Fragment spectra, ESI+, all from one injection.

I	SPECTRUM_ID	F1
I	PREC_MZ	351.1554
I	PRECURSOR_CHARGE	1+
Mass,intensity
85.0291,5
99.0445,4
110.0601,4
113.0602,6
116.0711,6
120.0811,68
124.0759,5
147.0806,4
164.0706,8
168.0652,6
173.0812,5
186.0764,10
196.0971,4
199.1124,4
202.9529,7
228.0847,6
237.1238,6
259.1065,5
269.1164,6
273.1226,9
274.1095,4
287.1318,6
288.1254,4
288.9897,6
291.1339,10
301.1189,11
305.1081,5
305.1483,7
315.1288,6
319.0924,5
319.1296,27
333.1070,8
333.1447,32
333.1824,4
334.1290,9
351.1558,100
Ion formula C17H23N2O6+; adduct and structure open. (p = 0.91). Eluted at 203 s.
Peak formulas, by exact mass: m/z 85.0291 C4H5O2+ | m/z 99.0445 C5H7O2+ | m/z 110.0601 C6H8NO+ | m/z 113.0602 C6H9O2+ | m/z 116.0711 C5H10NO2+ | m/z 120.0811 C8H10N+ | m/z 124.0759 C7H10NO+ | m/z 147.0806 C10H11O+ | m/z 164.0706 C9H10NO2+ | m/z 168.0652 C8H10NO3+ | m/z 173.0812 C8H13O4+ | m/z 186.0764 C8H12NO4+ | m/z 196.0971 C10H14NO3+ | m/z 199.1124 C14H15O+ | m/z 237.1238 C12H17N2O3+ | m/z 273.1226 C12H19NO6+• | m/z 291.1339 C15H19N2O4+ (C2H4O2 lost) | m/z 301.1189 C16H17N2O4+ (CH6O2 lost) | m/z 319.1296 C16H19N2O5+ (CH4O lost) | m/z 333.1447 C17H21N2O5+ (H2O lost) | m/z 334.1290 C17H20NO6+ (NH3 lost) | m/z 351.1558 C17H23N2O6+ precursor

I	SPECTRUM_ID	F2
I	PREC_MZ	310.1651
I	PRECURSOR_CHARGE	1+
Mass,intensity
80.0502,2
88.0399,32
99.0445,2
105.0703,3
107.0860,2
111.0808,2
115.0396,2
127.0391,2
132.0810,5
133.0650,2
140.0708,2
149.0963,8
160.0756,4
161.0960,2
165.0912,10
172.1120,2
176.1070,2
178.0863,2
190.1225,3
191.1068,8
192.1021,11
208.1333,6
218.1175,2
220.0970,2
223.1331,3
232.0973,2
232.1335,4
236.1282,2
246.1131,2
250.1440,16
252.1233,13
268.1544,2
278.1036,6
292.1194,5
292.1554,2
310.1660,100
Ion formula C16H24NO5+; adduct and structure open. (p = 1.00). Eluted at 204 s.
Peak formulas, by exact mass: m/z 80.0502 C5H6N+ | m/z 88.0399 C3H6NO2+ | m/z 99.0445 C5H7O2+ | m/z 105.0703 C8H9+ | m/z 107.0860 C8H11+ | m/z 111.0808 C7H11O+ | m/z 115.0396 C5H7O3+ | m/z 127.0391 C6H7O3+ | m/z 132.0810 C9H10N+ | m/z 133.0650 C9H9O+ | m/z 140.0708 C7H10NO2+ | m/z 149.0963 C10H13O+ | m/z 160.0756 C10H10NO+ | m/z 161.0960 C11H13O+ | m/z 165.0912 C10H13O2+ | m/z 172.1120 C12H14N+ | m/z 176.1070 C11H14NO+ | m/z 178.0863 C10H12NO2+ | m/z 190.1225 C12H16NO+ | m/z 191.1068 C12H15O2+ | m/z 192.1021 C11H14NO2+ | m/z 208.1333 C12H18NO2+ | m/z 218.1175 C13H16NO2+ (C3H8O3 lost) | m/z 220.0970 C12H14NO3+ (C4H10O2 lost) | m/z 223.1331 C13H19O3+ (C3H5NO2 lost) | m/z 232.0973 C13H14NO3+ (C3H10O2 lost) | m/z 232.1335 C14H18NO2+ (C2H6O3 lost) | m/z 236.1282 C13H18NO3+ (C3H6O2 lost) | m/z 246.1131 C14H16NO3+ (C2H8O2 lost) | m/z 250.1440 C14H20NO3+ (C2H4O2 lost) | m/z 252.1233 C13H18NO4+ (C3H6O lost) | m/z 268.1544 C14H22NO4+ (C2H2O lost) | m/z 292.1554 C16H22NO4+ (H2O lost) | m/z 310.1660 C16H24NO5+ precursor

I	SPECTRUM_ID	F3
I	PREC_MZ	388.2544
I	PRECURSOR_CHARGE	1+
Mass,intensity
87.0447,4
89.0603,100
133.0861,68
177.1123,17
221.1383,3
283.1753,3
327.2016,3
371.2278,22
Best structure, with high confidence: Octaethylene glycol, OCCOCCOCCOCCOCCOCCOCCOCCO (C16H34O9, [M+NH4]+). Likely class: Organooxygen compounds. (p = 0.91). Eluted at 205 s.
Peak formulas, by exact mass: m/z 87.0447 C4H7O2+ | m/z 89.0603 C4H9O2+ (piece *CCOCCO) | m/z 133.0861 C6H13O3+ (piece *CCOCCOCCO) | m/z 177.1123 C8H17O4+ (piece *CCOCCOCCOCCO) | m/z 371.2278 C16H35O9+ (NH3 lost)
Structure candidates for C16H34O9 [M+NH4]+, most likely first: Octaethylene glycol, OCCOCCOCCOCCOCCOCCOCCOCCO: 91% | other: 9%

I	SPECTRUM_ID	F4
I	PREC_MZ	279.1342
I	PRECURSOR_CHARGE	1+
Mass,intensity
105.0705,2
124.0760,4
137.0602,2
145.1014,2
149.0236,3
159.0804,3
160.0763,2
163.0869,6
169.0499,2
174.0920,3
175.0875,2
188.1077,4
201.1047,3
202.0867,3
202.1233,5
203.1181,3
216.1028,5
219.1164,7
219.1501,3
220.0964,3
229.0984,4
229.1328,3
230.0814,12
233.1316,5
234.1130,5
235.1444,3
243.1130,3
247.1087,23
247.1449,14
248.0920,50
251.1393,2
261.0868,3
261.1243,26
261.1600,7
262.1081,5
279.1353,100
Ion formula C14H19N2O4+; adduct and structure open. (p = 0.91). Eluted at 205 s.
Peak formulas, by exact mass: m/z 105.0705 C8H9+ | m/z 124.0760 C7H10NO+ | m/z 137.0602 C8H9O2+ | m/z 145.1014 C11H13+ | m/z 149.0236 C8H5O3+ | m/z 159.0804 C11H11O+ | m/z 160.0763 C10H10NO+ | m/z 163.0869 C9H11N2O+ | m/z 169.0499 C8H9O4+ | m/z 174.0920 C11H12NO+ | m/z 175.0875 C10H11N2O+ | m/z 188.1077 C12H14NO+ (C2H5NO3 lost) | m/z 202.0867 C12H12NO2+ (C2H7NO2 lost) | m/z 202.1233 C13H16NO+ (CH3NO3 lost) | m/z 203.1181 C12H15N2O+ (C2H4O3 lost) | m/z 216.1028 C13H14NO2+ (CH5NO2 lost) | m/z 229.0984 C13H13N2O2+ (CH6O2 lost) | m/z 230.0814 C13H12NO3+ (CH7NO lost) | m/z 234.1130 C13H16NO3+ (CH3NO lost) | m/z 235.1444 C13H19N2O2+ (CO2 lost) | m/z 243.1130 C14H15N2O2+ (2 H2O lost) | m/z 247.1087 C13H15N2O3+ (CH4O lost) | m/z 248.0920 C13H14NO4+ (CH5N lost) | m/z 251.1393 C13H19N2O3+ (CO lost) | m/z 261.1243 C14H17N2O3+ (H2O lost) | m/z 262.1081 C14H16NO4+ (NH3 lost) | m/z 279.1353 C14H19N2O4+ precursor

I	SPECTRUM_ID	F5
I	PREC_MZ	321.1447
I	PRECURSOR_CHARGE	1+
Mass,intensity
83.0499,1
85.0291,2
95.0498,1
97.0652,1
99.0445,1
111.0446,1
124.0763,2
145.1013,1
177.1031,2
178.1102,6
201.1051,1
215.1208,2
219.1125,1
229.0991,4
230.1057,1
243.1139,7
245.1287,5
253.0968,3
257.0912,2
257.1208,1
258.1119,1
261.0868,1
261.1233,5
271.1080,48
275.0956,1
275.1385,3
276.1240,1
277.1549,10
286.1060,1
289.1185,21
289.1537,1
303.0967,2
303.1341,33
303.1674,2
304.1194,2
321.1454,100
Ion formula C16H21N2O5+; adduct and structure open. (p = 1.00). Eluted at 207 s.
Peak formulas, by exact mass: m/z 178.1102 C10H14N2O+• | m/z 243.1139 C14H15N2O2+ (C2H6O3 lost) | m/z 245.1287 C14H17N2O2+ (C2H4O3 lost) | m/z 261.1233 C14H17N2O3+ (C2H4O2 lost) | m/z 271.1080 C15H15N2O3+ (CH6O2 lost) | m/z 277.1549 C15H21N2O3+ (CO2 lost) | m/z 289.1185 C15H17N2O4+ (CH4O lost) | m/z 303.1341 C16H19N2O4+ (H2O lost) | m/z 321.1454 C16H21N2O5+ precursor

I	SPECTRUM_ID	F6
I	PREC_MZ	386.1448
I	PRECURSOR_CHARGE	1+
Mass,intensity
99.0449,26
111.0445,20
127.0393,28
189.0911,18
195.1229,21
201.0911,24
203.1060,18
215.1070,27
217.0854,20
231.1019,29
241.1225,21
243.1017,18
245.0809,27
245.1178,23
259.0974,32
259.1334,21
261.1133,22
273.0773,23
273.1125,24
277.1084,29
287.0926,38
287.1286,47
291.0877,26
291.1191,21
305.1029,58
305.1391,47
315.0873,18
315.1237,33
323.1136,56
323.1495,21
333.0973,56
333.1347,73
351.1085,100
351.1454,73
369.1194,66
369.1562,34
Likely formula C17H20O9 ([M+NH4]+, ion C17H24NO9+). (p = 0.91). Eluted at 213 s.
Peak formulas, by exact mass: m/z 99.0449 C5H7O2+ | m/z 111.0445 C6H7O2+ | m/z 127.0393 C6H7O3+ | m/z 189.0911 C12H13O2+ | m/z 195.1229 C8H19O5+ | m/z 201.0911 C13H13O2+ | m/z 215.1070 C14H15O2+ | m/z 231.1019 C14H15O3+ | m/z 241.1225 C16H17O2+ | m/z 243.1017 C15H15O3+ | m/z 245.0809 C14H13O4+ | m/z 245.1178 C15H17O3+ | m/z 259.0974 C15H15O4+ | m/z 259.1334 C16H19O3+ | m/z 261.1133 C15H17O4+ | m/z 273.0773 C15H13O5+ | m/z 273.1125 C16H17O4+ | m/z 277.1084 C15H17O5+ | m/z 287.0926 C16H15O5+ (CH9NO4 lost) | m/z 291.0877 C15H15O6+ (C2H9NO3 lost) | m/z 305.1029 C16H17O6+ (CH7NO3 lost) | m/z 315.0873 C17H15O6+ (H9NO3 lost) | m/z 323.1136 C16H19O7+ (CH5NO2 lost) | m/z 333.0973 C17H17O7+ (2 H2O + NH3 lost) | m/z 351.1085 C17H19O8+ (H2O + NH3 lost) | m/z 369.1194 C17H21O9+ (NH3 lost)

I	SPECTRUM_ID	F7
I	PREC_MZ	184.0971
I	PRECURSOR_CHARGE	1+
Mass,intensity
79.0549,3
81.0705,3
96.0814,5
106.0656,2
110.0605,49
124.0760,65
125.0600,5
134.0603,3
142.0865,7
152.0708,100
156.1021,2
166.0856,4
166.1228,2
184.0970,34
Likely formula C9H13NO3 ([M+H]+, ion C9H14NO3+). (p = 0.82). Eluted at 215 s.
Peak formulas, by exact mass: m/z 96.0814 C6H10N+ (C3H4O3 lost) | m/z 110.0605 C6H8NO+ (C3H6O2 lost) | m/z 124.0760 C7H10NO+ (C2H4O2 lost) | m/z 125.0600 C7H9O2+ (C2H5NO lost) | m/z 142.0865 C7H12NO2+ (C2H2O lost) | m/z 152.0708 C8H10NO2+ (CH4O lost) | m/z 184.0970 C9H14NO3+ precursor

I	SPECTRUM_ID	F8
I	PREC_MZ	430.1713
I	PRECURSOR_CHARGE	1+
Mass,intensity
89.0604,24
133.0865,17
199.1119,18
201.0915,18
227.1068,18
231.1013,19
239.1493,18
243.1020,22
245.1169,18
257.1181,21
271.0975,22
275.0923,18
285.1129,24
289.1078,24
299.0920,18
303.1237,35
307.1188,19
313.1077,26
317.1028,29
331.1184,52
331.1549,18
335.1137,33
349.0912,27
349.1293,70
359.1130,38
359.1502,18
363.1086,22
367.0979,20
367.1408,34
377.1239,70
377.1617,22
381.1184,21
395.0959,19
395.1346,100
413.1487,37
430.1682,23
Likely formula C19H24O10 ([M+NH4]+, ion C19H28NO10+). (p = 0.94). Eluted at 215 s.
Peak formulas, by exact mass: m/z 89.0604 C4H9O2+ | m/z 133.0865 C6H13O3+ | m/z 199.1119 C14H15O+ | m/z 201.0915 C13H13O2+ | m/z 227.1068 C15H15O2+ | m/z 239.1493 C10H23O6+ | m/z 257.1181 C16H17O3+ | m/z 271.0975 C16H15O4+ | m/z 285.1129 C17H17O4+ | m/z 289.1078 C16H17O5+ | m/z 299.0920 C17H15O5+ | m/z 303.1237 C17H19O5+ | m/z 307.1188 C16H19O6+ | m/z 313.1077 C18H17O5+ | m/z 317.1028 C17H17O6+ | m/z 331.1184 C18H19O6+ (CH9NO4 lost) | m/z 335.1137 C17H19O7+ (C2H9NO3 lost) | m/z 349.1293 C18H21O7+ (CH7NO3 lost) | m/z 359.1130 C19H19O7+ (H9NO3 lost) | m/z 363.1086 C18H19O8+ (CH9NO2 lost) | m/z 367.1408 C18H23O8+ (CH5NO2 lost) | m/z 377.1239 C19H21O8+ (2 H2O + NH3 lost) | m/z 381.1184 C18H21O9+ (CH7NO lost) | m/z 395.1346 C19H23O9+ (H2O + NH3 lost) | m/z 430.1682 C19H28NO10+ precursor

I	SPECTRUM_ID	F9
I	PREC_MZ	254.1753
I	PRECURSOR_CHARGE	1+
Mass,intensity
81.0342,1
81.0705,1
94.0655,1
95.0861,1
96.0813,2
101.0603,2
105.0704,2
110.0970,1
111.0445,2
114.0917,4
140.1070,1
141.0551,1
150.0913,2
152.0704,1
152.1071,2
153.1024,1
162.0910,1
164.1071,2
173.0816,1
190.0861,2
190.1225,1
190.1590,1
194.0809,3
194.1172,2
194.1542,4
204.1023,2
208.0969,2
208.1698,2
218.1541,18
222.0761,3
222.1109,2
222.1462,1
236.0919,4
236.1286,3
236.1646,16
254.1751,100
Ion formula C14H24NO3+; adduct and structure open. (p = 0.99). Eluted at 216 s.
Peak formulas, by exact mass: m/z 81.0342 C5H5O+ | m/z 81.0705 C6H9+ | m/z 94.0655 C6H8N+ | m/z 95.0861 C7H11+ | m/z 96.0813 C6H10N+ | m/z 101.0603 C5H9O2+ | m/z 105.0704 C8H9+ | m/z 110.0970 C7H12N+ | m/z 111.0445 C6H7O2+ | m/z 114.0917 C6H12NO+ | m/z 140.1070 C8H14NO+ | m/z 141.0551 C7H9O3+ | m/z 150.0913 C9H12NO+ | m/z 152.0704 C8H10NO2+ | m/z 152.1071 C9H14NO+ | m/z 164.1071 C10H14NO+ (C4H10O2 lost) | m/z 190.1225 C12H16NO+ (C2H8O2 lost) | m/z 190.1590 C13H20N+ (CH2O2 + H2O lost) | m/z 194.1542 C12H20NO+ (C2H4O2 lost) | m/z 208.1698 C13H22NO+ (CH2O2 lost) | m/z 218.1541 C14H20NO+ (2 H2O lost) | m/z 236.1646 C14H22NO2+ (H2O lost) | m/z 254.1751 C14H24NO3+ precursor

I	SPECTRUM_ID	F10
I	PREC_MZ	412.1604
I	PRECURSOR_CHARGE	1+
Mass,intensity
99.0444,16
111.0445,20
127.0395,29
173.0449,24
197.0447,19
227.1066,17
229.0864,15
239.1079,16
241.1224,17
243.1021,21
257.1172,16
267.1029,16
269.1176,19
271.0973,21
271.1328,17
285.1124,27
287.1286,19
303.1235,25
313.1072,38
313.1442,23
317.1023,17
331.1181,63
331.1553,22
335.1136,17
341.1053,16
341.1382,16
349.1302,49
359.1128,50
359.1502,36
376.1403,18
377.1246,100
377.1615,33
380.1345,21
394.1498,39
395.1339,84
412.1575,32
Ion formula C19H26NO9+; adduct and structure open. (p = 0.99). Eluted at 219 s.
Peak formulas, by exact mass: m/z 99.0444 C5H7O2+ | m/z 111.0445 C6H7O2+ | m/z 127.0395 C6H7O3+ | m/z 173.0449 C7H9O5+ | m/z 197.0447 C9H9O5+ | m/z 227.1066 C15H15O2+ | m/z 229.0864 C14H13O3+ | m/z 239.1079 C16H15O2+ | m/z 241.1224 C16H17O2+ | m/z 243.1021 C15H15O3+ | m/z 257.1172 C16H17O3+ | m/z 267.1029 C17H15O3+ | m/z 269.1176 C17H17O3+ | m/z 271.0973 C16H15O4+ | m/z 285.1124 C17H17O4+ | m/z 287.1286 C17H19O4+ | m/z 303.1235 C17H19O5+ | m/z 313.1072 C18H17O5+ (CH9NO4 lost) | m/z 317.1023 C17H17O6+ (C2H9NO3 lost) | m/z 331.1181 C18H19O6+ (CH7NO3 lost) | m/z 335.1136 C17H19O7+ (C2H7NO2 lost) | m/z 349.1302 C18H21O7+ (CH5NO2 lost) | m/z 359.1128 C19H19O7+ (2 H2O + NH3 lost) | m/z 376.1403 C19H22NO7+ (2 H2O lost) | m/z 377.1246 C19H21O8+ (H2O + NH3 lost) | m/z 380.1345 C18H22NO8+ (CH4O lost) | m/z 394.1498 C19H24NO8+ (H2O lost) | m/z 395.1339 C19H23O9+ (NH3 lost) | m/z 412.1575 C19H26NO9+ precursor

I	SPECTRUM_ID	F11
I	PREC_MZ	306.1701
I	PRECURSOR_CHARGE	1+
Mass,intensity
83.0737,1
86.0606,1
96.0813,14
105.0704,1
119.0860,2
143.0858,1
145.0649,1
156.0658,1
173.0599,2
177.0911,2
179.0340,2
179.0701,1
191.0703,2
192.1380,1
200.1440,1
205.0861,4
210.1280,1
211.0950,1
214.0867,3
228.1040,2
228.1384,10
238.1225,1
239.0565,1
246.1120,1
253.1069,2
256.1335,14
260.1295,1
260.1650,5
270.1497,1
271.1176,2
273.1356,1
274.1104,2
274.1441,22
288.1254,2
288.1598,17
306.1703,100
Likely formula C17H23NO4 ([M+H]+, ion C17H24NO4+). (p = 0.89). Eluted at 222 s.
Peak formulas, by exact mass: m/z 86.0606 C4H8NO+ | m/z 96.0813 C6H10N+ | m/z 105.0704 C8H9+ | m/z 119.0860 C9H11+ | m/z 143.0858 C11H11+ | m/z 145.0649 C10H9O+ | m/z 156.0658 C7H10NO3+ | m/z 173.0599 C11H9O2+ | m/z 177.0911 C11H13O2+ | m/z 179.0340 C9H7O4+ | m/z 191.0703 C11H11O3+ | m/z 192.1380 C12H18NO+ | m/z 200.1440 C14H18N+ | m/z 205.0861 C12H13O3+ | m/z 210.1280 C15H16N+ (C2H8O4 lost) | m/z 228.1384 C15H18NO+ (C2H6O3 lost) | m/z 238.1225 C16H16NO+ (CH8O3 lost) | m/z 256.1335 C16H18NO2+ (CH6O2 lost) | m/z 260.1295 C15H18NO3+ (C2H6O lost) | m/z 260.1650 C16H22NO2+ (CH2O2 lost) | m/z 270.1497 C17H20NO2+ (2 H2O lost) | m/z 274.1441 C16H20NO3+ (CH4O lost) | m/z 288.1598 C17H22NO3+ (H2O lost) | m/z 306.1703 C17H24NO4+ precursor

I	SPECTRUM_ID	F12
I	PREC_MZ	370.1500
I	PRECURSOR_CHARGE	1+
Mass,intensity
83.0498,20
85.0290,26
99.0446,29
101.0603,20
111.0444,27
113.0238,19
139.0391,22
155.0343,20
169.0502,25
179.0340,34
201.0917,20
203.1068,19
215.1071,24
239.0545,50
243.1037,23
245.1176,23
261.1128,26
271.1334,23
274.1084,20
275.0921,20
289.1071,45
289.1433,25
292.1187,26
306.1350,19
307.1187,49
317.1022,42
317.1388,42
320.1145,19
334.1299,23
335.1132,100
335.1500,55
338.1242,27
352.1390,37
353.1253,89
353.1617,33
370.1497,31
Ion formula C17H24NO8+; adduct and structure open. (p = 0.99). Eluted at 224 s.
Peak formulas, by exact mass: m/z 83.0498 C5H7O+ | m/z 85.0290 C4H5O2+ | m/z 99.0446 C5H7O2+ | m/z 101.0603 C5H9O2+ | m/z 111.0444 C6H7O2+ | m/z 113.0238 C5H5O3+ | m/z 139.0391 C7H7O3+ | m/z 155.0343 C7H7O4+ | m/z 169.0502 C8H9O4+ | m/z 179.0340 C9H7O4+ | m/z 201.0917 C13H13O2+ | m/z 203.1068 C13H15O2+ | m/z 215.1071 C14H15O2+ | m/z 245.1176 C15H17O3+ | m/z 261.1128 C15H17O4+ | m/z 274.1084 C15H16NO4+ (C2H8O4 lost) | m/z 275.0921 C15H15O5+ (C2H9NO3 lost) | m/z 289.1071 C16H17O5+ (CH7NO3 lost) | m/z 292.1187 C15H18NO5+ (C2H6O3 lost) | m/z 306.1350 C16H20NO5+ (CH2O2 + H2O lost) | m/z 307.1187 C16H19O6+ (CH5NO2 lost) | m/z 317.1022 C17H17O6+ (2 H2O + NH3 lost) | m/z 320.1145 C16H18NO6+ (CH6O2 lost) | m/z 334.1299 C17H20NO6+ (2 H2O lost) | m/z 335.1132 C17H19O7+ (H2O + NH3 lost) | m/z 338.1242 C16H20NO7+ (CH4O lost) | m/z 353.1253 C17H21O8+ (NH3 lost) | m/z 370.1497 C17H24NO8+ precursor

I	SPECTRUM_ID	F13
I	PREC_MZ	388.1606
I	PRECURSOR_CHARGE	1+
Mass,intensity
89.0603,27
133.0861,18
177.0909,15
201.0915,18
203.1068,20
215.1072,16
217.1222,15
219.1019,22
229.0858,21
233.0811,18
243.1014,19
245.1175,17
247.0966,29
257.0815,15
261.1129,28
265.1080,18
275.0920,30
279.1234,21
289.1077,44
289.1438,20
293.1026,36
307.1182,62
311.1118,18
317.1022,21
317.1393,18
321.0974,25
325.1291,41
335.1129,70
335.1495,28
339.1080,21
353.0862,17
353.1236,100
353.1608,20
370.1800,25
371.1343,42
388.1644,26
Likely formula C17H22O9 ([M+NH4]+, ion C17H26NO9+). Likely class: Prenol lipids. (p = 0.96). Eluted at 225 s.
Peak formulas, by exact mass: m/z 89.0603 C4H9O2+ | m/z 133.0861 C6H13O3+ | m/z 177.0909 C11H13O2+ | m/z 201.0915 C13H13O2+ | m/z 203.1068 C13H15O2+ | m/z 215.1072 C14H15O2+ | m/z 217.1222 C14H17O2+ | m/z 219.1019 C13H15O3+ | m/z 229.0858 C14H13O3+ | m/z 245.1175 C15H17O3+ | m/z 247.0966 C14H15O4+ | m/z 257.0815 C15H13O4+ | m/z 261.1129 C15H17O4+ | m/z 265.1080 C14H17O5+ | m/z 275.0920 C15H15O5+ | m/z 279.1234 C15H19O5+ | m/z 289.1077 C16H17O5+ (CH9NO4 lost) | m/z 293.1026 C15H17O6+ (C2H9NO3 lost) | m/z 307.1182 C16H19O6+ (CH7NO3 lost) | m/z 317.1022 C17H17O6+ (H9NO3 lost) | m/z 321.0974 C16H17O7+ (CH9NO2 lost) | m/z 325.1291 C16H21O7+ (CH5NO2 lost) | m/z 335.1129 C17H19O7+ (2 H2O + NH3 lost) | m/z 339.1080 C16H19O8+ (CH7NO lost) | m/z 353.1236 C17H21O8+ (H2O + NH3 lost) | m/z 371.1343 C17H23O9+ (NH3 lost) | m/z 388.1644 C17H26NO9+ precursor

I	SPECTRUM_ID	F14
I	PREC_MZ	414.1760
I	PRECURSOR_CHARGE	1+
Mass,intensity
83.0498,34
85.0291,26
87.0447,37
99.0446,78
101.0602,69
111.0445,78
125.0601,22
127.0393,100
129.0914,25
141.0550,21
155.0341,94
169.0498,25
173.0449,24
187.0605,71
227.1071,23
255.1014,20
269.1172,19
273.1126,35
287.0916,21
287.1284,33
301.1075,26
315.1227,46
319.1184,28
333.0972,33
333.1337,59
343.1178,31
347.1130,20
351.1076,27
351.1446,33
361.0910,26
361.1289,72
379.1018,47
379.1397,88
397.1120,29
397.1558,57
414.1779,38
Likely formula C19H24O9 ([M+NH4]+, ion C19H28NO9+). (p = 0.98). Eluted at 226 s.
Peak formulas, by exact mass: m/z 83.0498 C5H7O+ | m/z 85.0291 C4H5O2+ | m/z 87.0447 C4H7O2+ | m/z 99.0446 C5H7O2+ | m/z 101.0602 C5H9O2+ | m/z 111.0445 C6H7O2+ | m/z 125.0601 C7H9O2+ | m/z 127.0393 C6H7O3+ | m/z 129.0914 C7H13O2+ | m/z 141.0550 C7H9O3+ | m/z 155.0341 C7H7O4+ | m/z 169.0498 C8H9O4+ | m/z 173.0449 C7H9O5+ | m/z 187.0605 C8H11O5+ | m/z 227.1071 C15H15O2+ | m/z 269.1172 C17H17O3+ | m/z 273.1126 C16H17O4+ | m/z 287.0916 C16H15O5+ | m/z 287.1284 C17H19O4+ | m/z 301.1075 C17H17O5+ | m/z 319.1184 C17H19O6+ (C2H9NO3 lost) | m/z 333.0972 C17H17O7+ (C2H11NO2 lost) | m/z 333.1337 C18H21O6+ (CH7NO3 lost) | m/z 343.1178 C19H19O6+ (H9NO3 lost) | m/z 347.1130 C18H19O7+ (CH9NO2 lost) | m/z 351.1076 C17H19O8+ (C2H9NO lost) | m/z 351.1446 C18H23O7+ (CH5NO2 lost) | m/z 361.1289 C19H21O7+ (2 H2O + NH3 lost) | m/z 379.1397 C19H23O8+ (H2O + NH3 lost) | m/z 414.1779 C19H28NO9+ precursor

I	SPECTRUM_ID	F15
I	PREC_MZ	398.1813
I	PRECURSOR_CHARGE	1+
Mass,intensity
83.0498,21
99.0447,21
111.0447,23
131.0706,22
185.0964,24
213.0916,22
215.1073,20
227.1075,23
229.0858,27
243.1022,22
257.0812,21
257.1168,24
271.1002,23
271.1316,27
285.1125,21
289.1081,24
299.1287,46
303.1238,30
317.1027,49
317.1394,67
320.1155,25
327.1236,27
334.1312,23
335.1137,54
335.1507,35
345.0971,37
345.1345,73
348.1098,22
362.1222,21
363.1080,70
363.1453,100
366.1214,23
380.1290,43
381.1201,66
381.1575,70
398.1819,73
Likely formula C19H24O8 ([M+NH4]+, ion C19H28NO8+). (p = 0.95). Eluted at 231 s.
Peak formulas, by exact mass: m/z 83.0498 C5H7O+ | m/z 99.0447 C5H7O2+ | m/z 111.0447 C6H7O2+ | m/z 131.0706 C6H11O3+ | m/z 185.0964 C13H13O+ | m/z 213.0916 C14H13O2+ | m/z 215.1073 C14H15O2+ | m/z 285.1125 C17H17O4+ | m/z 289.1081 C16H17O5+ | m/z 299.1287 C18H19O4+ (CH9NO4 lost) | m/z 303.1238 C17H19O5+ (C2H9NO3 lost) | m/z 317.1027 C17H17O6+ (C2H11NO2 lost) | m/z 317.1394 C18H21O5+ (CH7NO3 lost) | m/z 327.1236 C19H19O5+ (H9NO3 lost) | m/z 335.1137 C17H19O7+ (C2H9NO lost) | m/z 335.1507 C18H23O6+ (CH5NO2 lost) | m/z 345.1345 C19H21O6+ (2 H2O + NH3 lost) | m/z 363.1453 C19H23O7+ (H2O + NH3 lost) | m/z 398.1819 C19H28NO8+ precursor

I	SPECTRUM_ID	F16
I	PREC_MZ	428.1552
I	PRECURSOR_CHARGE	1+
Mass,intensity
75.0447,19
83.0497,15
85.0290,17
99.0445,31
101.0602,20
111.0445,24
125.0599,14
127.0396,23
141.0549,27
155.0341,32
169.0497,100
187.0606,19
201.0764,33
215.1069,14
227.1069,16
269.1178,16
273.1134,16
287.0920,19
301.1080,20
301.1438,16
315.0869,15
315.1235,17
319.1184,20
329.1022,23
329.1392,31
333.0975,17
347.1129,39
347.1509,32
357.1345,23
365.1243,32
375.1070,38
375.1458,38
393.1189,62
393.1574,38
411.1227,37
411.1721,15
Likely formula C19H22O10 ([M+NH4]+, ion C19H26NO10+). (p = 0.92). Eluted at 231 s.
Peak formulas, by exact mass: m/z 75.0447 C3H7O2+ | m/z 83.0497 C5H7O+ | m/z 85.0290 C4H5O2+ | m/z 99.0445 C5H7O2+ | m/z 101.0602 C5H9O2+ | m/z 111.0445 C6H7O2+ | m/z 125.0599 C7H9O2+ | m/z 127.0396 C6H7O3+ | m/z 141.0549 C7H9O3+ | m/z 155.0341 C7H7O4+ | m/z 169.0497 C8H9O4+ | m/z 187.0606 C8H11O5+ | m/z 201.0764 C9H13O5+ | m/z 215.1069 C14H15O2+ | m/z 227.1069 C15H15O2+ | m/z 269.1178 C17H17O3+ | m/z 273.1134 C16H17O4+ | m/z 287.0920 C16H15O5+ | m/z 301.1080 C17H17O5+ | m/z 301.1438 C18H21O4+ | m/z 315.0869 C17H15O6+ | m/z 315.1235 C18H19O5+ | m/z 319.1184 C17H19O6+ | m/z 329.1022 C18H17O6+ (CH9NO4 lost) | m/z 333.0975 C17H17O7+ (C2H9NO3 lost) | m/z 347.1129 C18H19O7+ (CH7NO3 lost) | m/z 365.1243 C18H21O8+ (CH5NO2 lost) | m/z 393.1189 C19H21O9+ (H2O + NH3 lost)

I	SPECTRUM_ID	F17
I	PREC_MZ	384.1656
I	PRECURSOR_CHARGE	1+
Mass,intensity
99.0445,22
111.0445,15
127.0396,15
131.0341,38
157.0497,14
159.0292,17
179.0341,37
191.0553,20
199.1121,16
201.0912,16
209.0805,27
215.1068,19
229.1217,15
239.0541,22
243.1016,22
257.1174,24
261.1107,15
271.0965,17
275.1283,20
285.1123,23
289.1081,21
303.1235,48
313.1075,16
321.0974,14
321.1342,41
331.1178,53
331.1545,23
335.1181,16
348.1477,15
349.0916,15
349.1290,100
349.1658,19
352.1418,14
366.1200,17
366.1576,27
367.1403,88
Ion formula C18H26NO8+; adduct and structure open. (p = 1.00). Eluted at 232 s.
Peak formulas, by exact mass: m/z 99.0445 C5H7O2+ | m/z 111.0445 C6H7O2+ | m/z 127.0396 C6H7O3+ | m/z 131.0341 C5H7O4+ | m/z 157.0497 C7H9O4+ | m/z 159.0292 C6H7O5+ | m/z 179.0341 C9H7O4+ | m/z 191.0553 C7H11O6+ | m/z 199.1121 C14H15O+ | m/z 201.0912 C13H13O2+ | m/z 215.1068 C14H15O2+ | m/z 243.1016 C15H15O3+ | m/z 257.1174 C16H17O3+ | m/z 271.0965 C16H15O4+ | m/z 275.1283 C16H19O4+ | m/z 285.1123 C17H17O4+ (CH9NO4 lost) | m/z 289.1081 C16H17O5+ (C2H9NO3 lost) | m/z 303.1235 C17H19O5+ (CH7NO3 lost) | m/z 313.1075 C18H17O5+ (H9NO3 lost) | m/z 321.0974 C16H17O7+ (C2H9NO lost) | m/z 321.1342 C17H21O6+ (CH5NO2 lost) | m/z 331.1178 C18H19O6+ (2 H2O + NH3 lost) | m/z 349.1290 C18H21O7+ (H2O + NH3 lost) | m/z 367.1403 C18H23O8+ (NH3 lost)

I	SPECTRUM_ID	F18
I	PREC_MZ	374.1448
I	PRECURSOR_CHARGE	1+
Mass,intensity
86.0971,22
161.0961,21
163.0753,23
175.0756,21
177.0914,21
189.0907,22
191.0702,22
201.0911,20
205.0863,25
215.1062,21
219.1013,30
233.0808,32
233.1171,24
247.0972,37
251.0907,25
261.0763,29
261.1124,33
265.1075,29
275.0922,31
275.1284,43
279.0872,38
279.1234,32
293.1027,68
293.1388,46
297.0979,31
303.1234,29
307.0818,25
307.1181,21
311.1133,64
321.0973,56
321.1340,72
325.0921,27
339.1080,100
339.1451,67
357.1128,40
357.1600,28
Ion formula C16H24NO9+; adduct and structure open. (p = 1.00). Eluted at 233 s.
Peak formulas, by exact mass: m/z 161.0961 C11H13O+ | m/z 163.0753 C10H11O2+ | m/z 175.0756 C11H11O2+ | m/z 177.0914 C11H13O2+ | m/z 189.0907 C12H13O2+ | m/z 191.0702 C11H11O3+ | m/z 201.0911 C13H13O2+ | m/z 205.0863 C12H13O3+ | m/z 233.0808 C13H13O4+ | m/z 233.1171 C14H17O3+ | m/z 247.0972 C14H15O4+ | m/z 261.0763 C14H13O5+ | m/z 261.1124 C15H17O4+ | m/z 265.1075 C14H17O5+ | m/z 275.0922 C15H15O5+ (CH9NO4 lost) | m/z 279.0872 C14H15O6+ (C2H9NO3 lost) | m/z 279.1234 C15H19O5+ (CH5NO4 lost) | m/z 293.1027 C15H17O6+ (CH7NO3 lost) | m/z 297.0979 C14H17O7+ (C2H7NO2 lost) | m/z 307.0818 C15H15O7+ (CH9NO2 lost) | m/z 311.1133 C15H19O7+ (CH5NO2 lost) | m/z 321.0973 C16H17O7+ (2 H2O + NH3 lost) | m/z 325.0921 C15H17O8+ (CH7NO lost) | m/z 339.1080 C16H19O8+ (H2O + NH3 lost)

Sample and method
Source given for the study: environmental samples
Instrument: Q Exactive
Sample: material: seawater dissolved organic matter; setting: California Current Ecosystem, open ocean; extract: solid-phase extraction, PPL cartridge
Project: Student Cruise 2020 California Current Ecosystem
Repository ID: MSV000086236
